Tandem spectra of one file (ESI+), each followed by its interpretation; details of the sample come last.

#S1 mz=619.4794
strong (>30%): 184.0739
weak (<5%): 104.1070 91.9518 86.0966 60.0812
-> SM 28:1;O2, C33H67N2O6P, [M+H]+; sphingomyelin by its class-specific fragments. Retention time: 4.8 min. Energy setting: 27.5.
Fragment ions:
  m/z 184.0739 C5H15NO4P+

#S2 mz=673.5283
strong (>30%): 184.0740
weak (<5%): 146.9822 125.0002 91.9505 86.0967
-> Likely formula C37H73N2O6P ([M+H]+, ion C37H74N2O6P+). Retention time: 5.9 min. Energy setting: 27.5.
Fragment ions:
  m/z 86.0967 C5H12N+
  m/z 184.0740 C5H15NO4P+

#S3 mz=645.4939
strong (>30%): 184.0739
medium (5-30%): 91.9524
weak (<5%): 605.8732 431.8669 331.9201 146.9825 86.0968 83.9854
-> [M+H]+ of SM 30:2;O2, C35H69N2O6P (rule-based lipid annotation). Sum composition; the individual chains are not resolved. Retention time: 5.1 min. Energy setting: 27.5.
Fragment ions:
  m/z 86.0968 C5H12N+
  m/z 184.0739 C5H15NO4P+

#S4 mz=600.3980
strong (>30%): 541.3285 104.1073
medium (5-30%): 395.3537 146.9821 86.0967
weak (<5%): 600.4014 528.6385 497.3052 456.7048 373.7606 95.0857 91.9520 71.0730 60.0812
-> Likely formula C30H60NO7P ([M+Na]+, ion C30H60NNaO7P+). Retention time: 4.8 min. Energy setting: 27.5.
Fragment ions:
  m/z 86.0967 C5H12N+
  m/z 104.1073 C5H14NO+
  m/z 146.9821 C2H5NaO4P+
  m/z 541.3285 C27H51NaO7P+
  m/z 600.4014 precursor

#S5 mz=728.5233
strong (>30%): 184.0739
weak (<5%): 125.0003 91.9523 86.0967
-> [M+H]+ of PC 32:3, C40H74NO8P. Retention time: 6.8 min. Energy setting: 27.5.
Fragment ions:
  m/z 184.0739 C5H15NO4P+

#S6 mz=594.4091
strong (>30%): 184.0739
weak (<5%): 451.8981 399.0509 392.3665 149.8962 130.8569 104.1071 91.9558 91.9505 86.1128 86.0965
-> Likely formula C30H60NO8P ([M+H]+, ion C30H61NO8P+). Class: Glycerophospholipids. Retention time: 4.3 min. Energy setting: 27.5.
Fragment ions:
  m/z 184.0739 C5H15NO4P+

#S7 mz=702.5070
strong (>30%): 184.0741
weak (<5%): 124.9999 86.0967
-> Likely formula C38H72NO8P ([M+H]+, ion C38H73NO8P+). Retention time: 6.2 min. Energy setting: 27.5.
Fragment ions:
  m/z 184.0741 C5H15NO4P+

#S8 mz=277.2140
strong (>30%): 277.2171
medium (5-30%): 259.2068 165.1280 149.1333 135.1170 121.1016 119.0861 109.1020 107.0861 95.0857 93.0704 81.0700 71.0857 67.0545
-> Tentative composition C18H29O2+. Retention time: 1.9 min. Energy setting: 27.5.
Fragment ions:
  m/z 67.0545 C5H7+
  m/z 71.0857 C5H11+
  m/z 81.0700 C6H9+
  m/z 93.0704 C7H9+
  m/z 95.0857 C7H11+
  m/z 107.0861 C8H11+
  m/z 109.1020 C8H13+
  m/z 119.0861 C9H11+
  m/z 121.1016 C9H13+
  m/z 135.1170 C10H15+
  m/z 149.1333 C11H17+
  m/z 165.1280 C11H17O+
  m/z 259.2068 C18H27O+
  m/z 277.2171 precursor

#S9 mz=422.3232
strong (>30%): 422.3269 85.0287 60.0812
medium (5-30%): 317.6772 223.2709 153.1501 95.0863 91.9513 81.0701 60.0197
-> Composition C25H44NO4+; not identified further. Class: Fatty Acyls. Retention time: 2.3 min. Energy setting: 27.5.
Fragment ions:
  m/z 60.0812 C3H10N+
  m/z 81.0701 C6H9+
  m/z 85.0287 C4H5O2+
  m/z 95.0863 C7H11+
  m/z 422.3269 precursor

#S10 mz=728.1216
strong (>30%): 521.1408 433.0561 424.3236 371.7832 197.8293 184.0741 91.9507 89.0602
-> No annotation. Retention time: 3.8 min. Energy setting: 27.5.

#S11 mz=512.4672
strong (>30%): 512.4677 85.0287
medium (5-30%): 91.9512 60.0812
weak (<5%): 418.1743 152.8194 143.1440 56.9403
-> Composition C31H62NO4+; not identified further. Retention time: 6.9 min. Energy setting: 27.5.
Fragment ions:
  m/z 60.0812 C3H10N+
  m/z 85.0287 C4H5O2+
  m/z 512.4677 precursor

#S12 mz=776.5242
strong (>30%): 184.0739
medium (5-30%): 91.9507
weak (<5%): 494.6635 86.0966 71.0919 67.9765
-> PC 36:7, C44H74NO8P, [M+H]+; phosphatidylcholine by its class-specific fragments. Retention time: 6.6 min. Energy setting: 27.5.
Fragment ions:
  m/z 184.0739 C5H15NO4P+

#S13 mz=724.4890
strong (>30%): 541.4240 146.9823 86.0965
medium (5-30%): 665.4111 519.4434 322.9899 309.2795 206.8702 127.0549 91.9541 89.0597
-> Likely formula C38H72NO8P ([M+Na]+, ion C38H72NNaO8P+). Class: Glycerophospholipids. Retention time: 6.2 min. Energy setting: 27.5.
Fragment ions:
  m/z 86.0965 C5H12N+
  m/z 127.0549 C10H7+
  m/z 146.9823 C2H5NaO4P+

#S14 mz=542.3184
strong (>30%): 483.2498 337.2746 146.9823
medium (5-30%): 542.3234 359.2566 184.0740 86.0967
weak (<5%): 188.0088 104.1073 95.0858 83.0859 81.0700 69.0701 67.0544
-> Likely formula C26H50NO7P ([M+Na]+, ion C26H50NNaO7P+). Retention time: 2.5 min. Energy setting: 27.5.
Fragment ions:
  m/z 86.0967 C5H12N+
  m/z 104.1073 C5H14NO+
  m/z 146.9823 C2H5NaO4P+
  m/z 483.2498 C23H41NaO7P+
  m/z 542.3234 precursor

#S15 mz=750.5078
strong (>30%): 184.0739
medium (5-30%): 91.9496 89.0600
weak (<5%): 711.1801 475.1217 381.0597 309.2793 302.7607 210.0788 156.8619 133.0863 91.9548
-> PC 34:6, C42H72NO8P, [M+H]+; phosphatidylcholine by its class-specific fragments. Retention time: 5.7 min. Energy setting: 27.5.
Fragment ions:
  m/z 184.0739 C5H15NO4P+
  m/z 309.2793 C20H37O2+

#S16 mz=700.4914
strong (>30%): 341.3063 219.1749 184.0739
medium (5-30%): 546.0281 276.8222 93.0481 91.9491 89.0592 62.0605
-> phosphatidylcholine; PC 30:3; C38H70NO8P; [M+H]+. Retention time: 5.5 min. Energy setting: 27.5.
Fragment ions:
  m/z 62.0605 C2H8NO+
  m/z 184.0739 C5H15NO4P+
  m/z 219.1749 C15H23O+
  m/z 341.3063 C21H41O3+

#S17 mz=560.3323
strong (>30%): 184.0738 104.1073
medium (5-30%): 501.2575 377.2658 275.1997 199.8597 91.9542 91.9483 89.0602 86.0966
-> Composition C26H52NNaO8P+; not identified further. Another ion of the same compound would help confirm this. Retention time: 1.7 min. Energy setting: 27.5.
Fragment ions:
  m/z 86.0966 C5H12N+
  m/z 89.0602 C4H9O2+
  m/z 104.1073 C5H14NO+
  m/z 377.2658 C21H38NaO4+
  m/z 501.2575 C23H43NaO8P+

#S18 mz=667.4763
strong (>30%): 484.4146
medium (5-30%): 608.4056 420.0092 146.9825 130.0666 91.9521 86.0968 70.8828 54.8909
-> [M+Na]+ of SM 30:2;O2, C35H69N2O6P. Retention time: 4.9 min. Energy setting: 27.5.
Fragment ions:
  m/z 86.0968 C5H12N+
  m/z 130.0666 C9H8N+
  m/z 146.9825 C2H5NaO4P+
  m/z 608.4056 C32H60NNaO6P+

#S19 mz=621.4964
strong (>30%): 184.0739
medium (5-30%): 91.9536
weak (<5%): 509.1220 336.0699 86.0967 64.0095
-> sphingomyelin; SM 28:0;O2; C33H69N2O6P; [M+H]+. Retention time: 5.2 min. Energy setting: 27.5.
Fragment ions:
  m/z 86.0967 C5H12N+
  m/z 184.0739 C5H15NO4P+

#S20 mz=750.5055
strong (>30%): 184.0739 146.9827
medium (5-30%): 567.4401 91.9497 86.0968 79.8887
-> Composition C40H74NNaO8P+; not identified further. Class: Glycerophospholipids. Another ion of the same compound would help confirm this. Retention time: 6.8 min. Energy setting: 27.5.
Fragment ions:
  m/z 86.0968 C5H12N+
  m/z 146.9827 C2H5NaO4P+

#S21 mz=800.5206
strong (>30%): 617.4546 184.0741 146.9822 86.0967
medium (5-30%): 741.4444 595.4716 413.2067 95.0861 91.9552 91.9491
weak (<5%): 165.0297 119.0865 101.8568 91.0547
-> Likely formula C44H76NO8P ([M+Na]+, ion C44H76NNaO8P+). Retention time: 6.9 min. Energy setting: 27.5.
Fragment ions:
  m/z 86.0967 C5H12N+
  m/z 91.0547 C7H7+
  m/z 95.0861 C7H11+
  m/z 146.9822 C2H5NaO4P+
  m/z 165.0297 C3H11NaO4P+
  m/z 741.4444 C41H67NaO8P+

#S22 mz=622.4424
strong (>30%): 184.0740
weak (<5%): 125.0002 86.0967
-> Composition C32H65NO8P+; not identified further. Retention time: 4.8 min. Energy setting: 27.5.
Fragment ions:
  m/z 184.0740 C5H15NO4P+

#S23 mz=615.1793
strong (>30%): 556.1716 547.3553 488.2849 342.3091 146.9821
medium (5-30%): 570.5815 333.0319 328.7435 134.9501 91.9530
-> No confident match or formula. Retention time: 3.8 min. Energy setting: 27.5.

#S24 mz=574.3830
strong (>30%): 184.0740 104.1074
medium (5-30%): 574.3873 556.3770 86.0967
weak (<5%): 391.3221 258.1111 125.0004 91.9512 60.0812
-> Likely formula C30H56NO7P ([M+H]+, ion C30H57NO7P+). Retention time: 3.8 min. Energy setting: 27.5.
Fragment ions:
  m/z 86.0967 C5H12N+
  m/z 104.1074 C5H14NO+
  m/z 184.0740 C5H15NO4P+
  m/z 556.3770 C30H55NO6P+
  m/z 574.3873 precursor

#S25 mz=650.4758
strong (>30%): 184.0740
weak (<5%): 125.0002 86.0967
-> Composition C34H69NO8P+; not identified further. Retention time: 5.8 min. Energy setting: 27.5.
Fragment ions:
  m/z 184.0740 C5H15NO4P+

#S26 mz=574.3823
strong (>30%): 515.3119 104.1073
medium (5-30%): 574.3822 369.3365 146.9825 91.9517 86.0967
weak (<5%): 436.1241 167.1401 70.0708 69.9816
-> Likely formula C28H58NO7P ([M+Na]+, ion C28H58NNaO7P+). Retention time: 5.0 min. Energy setting: 27.5.
Fragment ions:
  m/z 86.0967 C5H12N+
  m/z 104.1073 C5H14NO+
  m/z 146.9825 C2H5NaO4P+
  m/z 369.3365 C23H45O3+
  m/z 515.3119 C25H49NaO7P+
  m/z 574.3822 precursor

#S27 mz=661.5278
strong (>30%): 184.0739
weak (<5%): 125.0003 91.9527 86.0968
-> [M+H]+ of SM 31:1;O2, C36H73N2O6P. Retention time: 6.2 min. Energy setting: 27.5.
Fragment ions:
  m/z 184.0739 C5H15NO4P+

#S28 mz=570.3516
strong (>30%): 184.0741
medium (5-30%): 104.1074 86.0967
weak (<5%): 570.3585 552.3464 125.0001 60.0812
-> Composition C30H53NO7P+; not identified further. Retention time: 2.7 min. Energy setting: 27.5.
Fragment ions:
  m/z 86.0967 C5H12N+
  m/z 104.1074 C5H14NO+
  m/z 184.0741 C5H15NO4P+
  m/z 570.3585 precursor

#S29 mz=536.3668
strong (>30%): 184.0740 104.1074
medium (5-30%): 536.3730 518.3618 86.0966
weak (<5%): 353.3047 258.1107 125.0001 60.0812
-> Likely formula C27H54NO7P ([M+H]+, ion C27H55NO7P+). Class: Glycerophospholipids. Retention time: 3.7 min. Energy setting: 27.5.
Fragment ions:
  m/z 86.0966 C5H12N+
  m/z 104.1074 C5H14NO+
  m/z 184.0740 C5H15NO4P+
  m/z 518.3618 C27H53NO6P+
  m/z 536.3730 precursor
Candidates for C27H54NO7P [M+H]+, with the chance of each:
  13% CCCCCCC1CC1CCCCCCCCCC(=O)OCC(O)COP(=O)([O-])OCC[N+](C)(C)C
  87% not listed

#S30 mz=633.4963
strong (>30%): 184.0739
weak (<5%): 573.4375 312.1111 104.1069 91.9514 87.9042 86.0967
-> Level 3: SM 29:1;O2 | C34H69N2O6P | [M+H]+. Retention time: 5.2 min. Energy setting: 27.5.
Fragment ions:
  m/z 184.0739 C5H15NO4P+

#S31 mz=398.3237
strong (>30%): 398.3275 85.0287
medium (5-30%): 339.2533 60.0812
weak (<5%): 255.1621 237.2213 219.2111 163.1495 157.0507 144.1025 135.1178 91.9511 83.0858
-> Composition C23H44NO4+; not identified further. Class: Fatty Acyls. Retention time: 2.4 min. Energy setting: 27.5.
Fragment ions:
  m/z 60.0812 C3H10N+
  m/z 85.0287 C4H5O2+
  m/z 339.2533 C20H35O4+
  m/z 398.3275 precursor

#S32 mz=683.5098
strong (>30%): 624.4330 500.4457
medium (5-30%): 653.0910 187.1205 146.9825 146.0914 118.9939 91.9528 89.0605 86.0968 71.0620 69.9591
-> Likely formula C36H73N2O6P ([M+Na]+, ion C36H73N2NaO6P+). Class: Sphingolipids. Retention time: 6.3 min. Energy setting: 27.5.
Fragment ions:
  m/z 86.0968 C5H12N+
  m/z 146.9825 C2H5NaO4P+
  m/z 624.4330 C33H64NNaO6P+

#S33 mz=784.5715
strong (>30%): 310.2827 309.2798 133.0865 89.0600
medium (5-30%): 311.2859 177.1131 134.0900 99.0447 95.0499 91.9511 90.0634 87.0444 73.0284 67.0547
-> Likely formula C40H78O13 ([M+NH4]+, ion C40H82NO13+). Retention time: 3.7 min. Energy setting: 27.5.
Fragment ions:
  m/z 67.0547 C5H7+
  m/z 73.0284 C3H5O2+
  m/z 87.0444 C4H7O2+
  m/z 89.0600 C4H9O2+
  m/z 95.0499 C6H7O+
  m/z 99.0447 C5H7O2+
  m/z 133.0865 C6H13O3+
  m/z 177.1131 C8H17O4+
  m/z 309.2798 C20H37O2+
Candidates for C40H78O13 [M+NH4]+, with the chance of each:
  20% CCCCCCCCC=CCCCCCCCC(=O)OCCOCCOCCOCCOCCOCCOCCOCCOCCOCCOCCO (in silico)
  80% not listed

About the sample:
Acquired on: Thermo Q Exactive Orbitrap
Sample: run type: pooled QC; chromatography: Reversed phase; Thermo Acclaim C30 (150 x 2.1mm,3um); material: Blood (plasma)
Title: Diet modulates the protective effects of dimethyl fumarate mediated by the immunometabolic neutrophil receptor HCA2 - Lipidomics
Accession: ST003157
